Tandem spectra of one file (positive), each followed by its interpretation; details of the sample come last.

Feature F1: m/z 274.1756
70.0650 31
72.0815 37
84.0428 42
84.0806 77 C5H10N+
86.0962 999 C5H12N+
87.0990 62
90.0529 29
110.0711 45 C5H8N3+
115.0864 28
116.0694 56 C5H10NO2+
120.0817 40
129.0983 82
130.0868 105 C6H12NO2+
142.1204 27
147.1119 66 C6H15N2O2+
157.1329 565 C8H17N2O+
158.0914 67 C6H12N3O2+
158.1362 60
161.0928 44 C6H13N2O3+
175.1180 200
185.1307 45
203.1397 95 C9H19N2O3+ (C3H5NO lost)
Call: C12H24N3O4+; most likely C12H23N3O4 as [M+H]+. No structure assigned. Retention time: 42 s.
Structure candidates for C12H23N3O4 [M+H]+, most likely first: 15% Ile-Ala-Ala, CCC(C)C(N)C(=O)NC(C)C(=O)NC(C)C(=O)O; 11% Leu-Ala-Ala, CC(C)CC(N)C(=O)NC(C)C(=O)NC(C)C(=O)O; 74% other

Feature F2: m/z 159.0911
90.0447 42
91.0530 52 C7H7+ (C3H4N2 lost)
103.0548 46 C8H7+ (C2H4N2 lost)
105.0690 88 C8H9+ (C2H2N2 lost)
115.0528 544 C9H7+ (CH4N2 lost)
116.0501 46 C8H6N+ (C2H5N lost)
117.0567 814 C8H7N+•
118.0577 68
119.0733 37
130.0641 999 C9H8N+ (CH3N lost)
131.0681 105
132.0796 852 C9H10N+ (HCN lost)
133.0826 66
140.0469 110
141.0523 39
142.0650 270 C10H8N+ (NH3 lost)
143.0664 83
159.0902 106 C10H11N2+ (precursor)
Call: Composition C10H11N2+; not identified further. Retention time: 58 s.

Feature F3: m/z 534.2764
72.0800 98 C4H10N+
86.0959 140 C5H12N+
102.0542 112 C4H8NO2+
136.0757 35
155.1166 33
173.1282 899 C8H17N2O2+
174.1317 113
189.0858 63 C7H13N2O4+
199.0718 163 C8H11N2O4+
201.1227 999 C9H17N2O3+
202.1255 108
215.1398 65 C10H19N2O3+
216.0980 39
217.0803 91
219.1358 87
229.1178 996 C10H17N2O4+
230.1196 91
266.1535 33
272.1283 41 C16H18NO3+
284.1592 38
288.1589 65 C17H22NO3+
289.1553 37
294.1465 41
298.1400 419 C13H20N3O5+
299.1446 63
306.1672 97
312.1621 42
316.1502 448 C13H22N3O6+
317.1587 64 C15H25O7+
330.1699 43 C19H24NO4+
383.2273 87
401.2398 80
411.2213 115
412.2277 45
429.2357 38
534.2742 47 C22H40N5O10+ (precursor)
Call: C22H40N5O10+; most likely C22H39N5O10 as [M+H]+. No structure assigned. Retention time: 85 s.
Structure candidates for C22H39N5O10 [M+H]+, most likely first: 6% CC(C)CC(NC(=O)C(CO)NC(=O)C(CCC(=O)O)NC(=O)C(N)C(C)C)C(=O)NC(CO)C(=O)O (in silico); 4% CCC(C)C(NC(=O)C(CO)NC(=O)C(CCC(=O)O)NC(=O)C(N)C(C)C)C(=O)NC(CO)C(=O)O (in silico); 90% other

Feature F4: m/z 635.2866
74.0609 83 C3H8NO+
102.0552 78 C4H8NO2+
120.0667 88
173.0553 202 C6H9N2O4+
197.1270 101 C10H17N2O2+
203.0976 116
210.0856 93
213.0869 245
215.1393 300 C10H19N2O3+
228.0975 339 C9H14N3O4+
230.0764 85 C8H12N3O5+
231.0978 289
233.1501 246
238.0800 213
243.1296 79 C6H19N4O6+
246.1074 225 C9H16N3O5+
256.0929 999 C10H14N3O5+
257.0932 137 C14H13N2O3+
274.1027 621 C10H16N3O6+
275.1074 85
326.1711 177 C15H24N3O5+
344.1797 117 C15H26N3O6+
357.1382 265
359.1154 87
367.1241 124
375.1513 121
385.1365 825 C15H21N4O8+
386.1393 177
403.1427 619
404.1486 144
471.2078 130
488.2354 165
498.2177 207
516.2291 225 C21H34N5O10+
617.2800 113 C25H41N6O12+ (H2O lost)
635.2797 86 C25H43N6O13+ (precursor)
Call: C25H43N6O13+; most likely C25H42N6O13 as [M+H]+. No structure assigned. Retention time: 92 s.

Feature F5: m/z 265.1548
84.0799 70 C5H10N+
86.0961 57 C5H12N+
103.0530 140 C8H7+
110.0703 152
120.0804 999
121.0824 83
131.0023 37
159.0908 54 C10H11N2+
Call: [M+H]+ of C14H20N2O3: Phenylalanylvaline, CC(C)C(NC(=O)C(N)Cc1ccccc1)C(=O)O, or an isomer much like it. Retention time: 112 s.
Structure candidates for C14H20N2O3 [M+H]+, most likely first: 90% Phenylalanylvaline, CC(C)C(NC(=O)C(N)Cc1ccccc1)C(=O)O; 10% other

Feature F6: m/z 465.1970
70.0629 23
116.0706 164 C5H10NO2+
119.0496 38
130.0464 23
130.0867 24
136.0742 999
137.0779 110
142.0458 31
159.0770 144 C6H11N2O3+
187.0686 47
279.1282 67 C9H19N4O6+
310.0561 23
Call: C21H29N4O8+; most likely C21H28N4O8 as [M+H]+. No structure assigned. Retention time: 113 s.

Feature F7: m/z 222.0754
91.0536 216 C7H7+
110.0700 41
119.0484 670 C8H7O+
120.0521 54
147.0434 999 C9H7O2+ (C2H5NO2 lost)
148.0469 67
Call: Composition C11H12NO4+; not identified further. Retention time: 139 s.

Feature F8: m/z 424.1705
70.0661 36
84.0432 69 C4H6NO+
86.0959 83 C5H12N+
104.0526 41
113.0705 76 C5H9N2O+
120.0799 999
121.0832 126
129.1013 59
130.0491 127 C5H8NO3+
131.0486 77 C9H7O+
136.0749 72 C8H10NO+
142.1194 46
149.0595 62 C9H9O2+
150.0550 108 C8H8NO2+
152.1074 36
159.0757 65 C6H11N2O3+
166.0857 430 C9H12NO2+
167.0910 48
168.0645 71 C8H10NO3+
175.1200 33
186.0912 171 C12H12NO+
187.1427 61 C9H19N2O2+
191.1194 56
195.0756 33
197.1256 41
207.0773 76 C10H11N2O3+
213.0847 36
215.1413 35
232.0958 161 C13H14NO3+
241.0865 45 C15H13O3+
242.0676 39
255.1446 43
259.0915 36
278.1022 74 C14H16NO5+
295.1297 81 C14H19N2O5+
343.2118 31
Call: C19H26N3O8+; most likely C19H25N3O8 as [M+H]+. No structure assigned. Retention time: 142 s.
Structure candidates for C19H25N3O8 [M+H]+, most likely first: 17% NC(CCC(=O)NC(CCC(=O)NC(Cc1ccccc1)C(=O)O)C(=O)O)C(=O)O (in silico); 3% NC(CCC(=O)NC(CCC(=O)O)C(=O)NC(Cc1ccccc1)C(=O)O)C(=O)O (in silico); 80% other

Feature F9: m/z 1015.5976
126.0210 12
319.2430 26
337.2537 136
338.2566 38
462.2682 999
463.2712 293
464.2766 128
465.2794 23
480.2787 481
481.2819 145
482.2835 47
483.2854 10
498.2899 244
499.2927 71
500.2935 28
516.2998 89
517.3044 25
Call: Not annotated. Retention time: 256 s.

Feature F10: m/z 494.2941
119.0860 70 C9H11+
120.0799 167
121.1024 84
126.0209 999 C2H8NO3S+
136.0764 95 C8H10NO+
147.1145 117
159.1175 162 C12H15+
161.1316 113 C12H17+
173.1343 89 C10H21S+
175.1111 73 C12H15O+
187.1104 60 C13H15O+
189.1271 62 C13H17O+
199.1490 145 C15H19+
208.0643 165 C7H14NO4S+
211.1476 78 C16H19+
213.1625 127 C16H21+
223.1490 82 C17H19+
227.1443 106
227.1788 130 C17H23+
229.1622 73 C13H25OS+
237.1613 65
241.1615 81 C14H25OS+
243.1696 60
319.2390 200 C24H31+
325.2510 179 C23H33O+
326.2570 60
335.2375 87
337.2530 500
338.2530 70 C20H36NOS+
351.2701 98
353.2489 90
355.2613 394 C24H35O2+
371.2558 60 C24H35O3+
462.2674 204 C26H40NO4S+ (CH4O lost)
476.2844 62 C27H42NO4S+ (H2O lost)
480.2771 221 C26H42NO5S+ (CH2 lost)
Call: Formula only (level 4): ion C27H44NO5S+; adduct uncertain. Retention time: 269 s.

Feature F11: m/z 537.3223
85.0290 125 C4H5O2+
95.0866 36
120.0789 43
126.0216 324 C2H8NO3S+
135.1175 32 C10H15+
144.1019 127 C7H14NO2+
145.1015 38 C11H13+
148.0049 38 C4H6NO3S+
149.1307 33
162.1143 53
201.1295 29
205.1949 41 C15H25+
223.2048 61 C15H27O+
249.1614 38
251.2014 55 C16H27O2+
268.2248 31 C16H30NO2+
269.2127 39
287.2229 241 C16H31O4+
325.2357 81 C19H33O4+
326.2390 32
353.2310 41 C20H33O5+
357.2403 70
358.2053 128 C18H32NO4S+
358.2453 162
359.2121 55
376.2166 80 C18H34NO5S+
377.2221 32
411.3224 85 C23H43N2O4+
412.3074 723 C23H42NO5+
413.3114 268
414.3185 59 C23H44NO5+
502.2557 30
519.3128 29 C25H47N2O7S+ (H2O lost)
534.2737 133
535.2806 97
537.3200 999 C25H49N2O8S+ (precursor)
Call: C25H49N2O8S+; most likely C25H48N2O8S as [M+H]+. No structure assigned. Retention time: 276 s.
Structure candidates for C25H48N2O8S [M+H]+, most likely first: 19% C[N+](C)(C)CC(CC(=O)[O-])OC(=O)CCCCCCCCCCCCCCC(=O)NCCS(=O)(=O)O (in silico); 81% other

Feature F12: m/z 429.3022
107.0863 124 C8H11+
131.0838 129
133.0654 203 C9H9O+
133.1017 166 C10H13+
135.1186 148
143.0867 224
145.1009 442 C11H13+
147.1172 250 C11H15+
149.0970 213 C10H13O+
149.1325 129 C11H17+
157.1004 159 C12H13+
159.1159 358 C12H15+
161.1313 218 C12H17+
171.1165 176 C13H15+
173.1307 227
185.1298 158
187.1483 157 C14H19+
199.1478 183 C15H19+
201.1637 211 C15H21+
211.1467 202 C16H19+
213.1650 491 C16H21+
215.1797 151 C16H23+
227.1817 222
239.1799 217 C18H23+
253.1961 310 C19H25+
254.2022 340 C19H26+•
255.2101 181 C19H27+
281.2281 124
295.2430 128 C22H31+
365.2860 140 C26H37O+ (CH2O2 + H2O lost)
367.2990 244 C26H39O+ (CH2O3 lost)
383.2976 572
384.2940 148
411.2892 999 C27H39O3+ (H2O lost)
412.3011 189
429.3065 137
Call: Composition C27H41O4+; not identified further. Retention time: 332 s.

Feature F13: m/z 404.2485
81.0693 90 C6H9+
83.0849 35
93.0676 49
95.0859 237 C7H11+
105.0684 47
107.0843 52 C8H11+
108.0110 39 C2H6NO2S+
109.1020 193 C8H13+
119.0843 41 C9H11+
121.1009 97 C9H13+
123.1172 34 C9H15+
126.0217 270 C2H8NO3S+
131.0876 53 C7H15S+
133.1007 111 C10H13+
135.1166 111 C10H15+
137.1310 40 C10H17+
145.1002 38 C11H13+
147.1159 82 C11H15+
149.1335 97
151.0748 40
159.1166 94 C12H15+
161.1332 95
173.1334 47 C13H17+
175.1498 66
177.1240 34
195.1339 38
199.1475 65
233.2316 42
251.2365 78
261.2228 38
279.2321 999 C18H31O2+
280.2336 145
337.2540 44
367.3033 39
369.2822 143
387.2867 38
Call: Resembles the [M+H]+ spectrum of FA 18:3 amide of taurine (m/z 386.2360); the precursor differs by +H2O. Ion formula C20H38NO5S+. The link is tentative. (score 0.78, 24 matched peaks). Retention time: 347 s.

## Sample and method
Species: Mus musculus
Acquired on: impact
Sample: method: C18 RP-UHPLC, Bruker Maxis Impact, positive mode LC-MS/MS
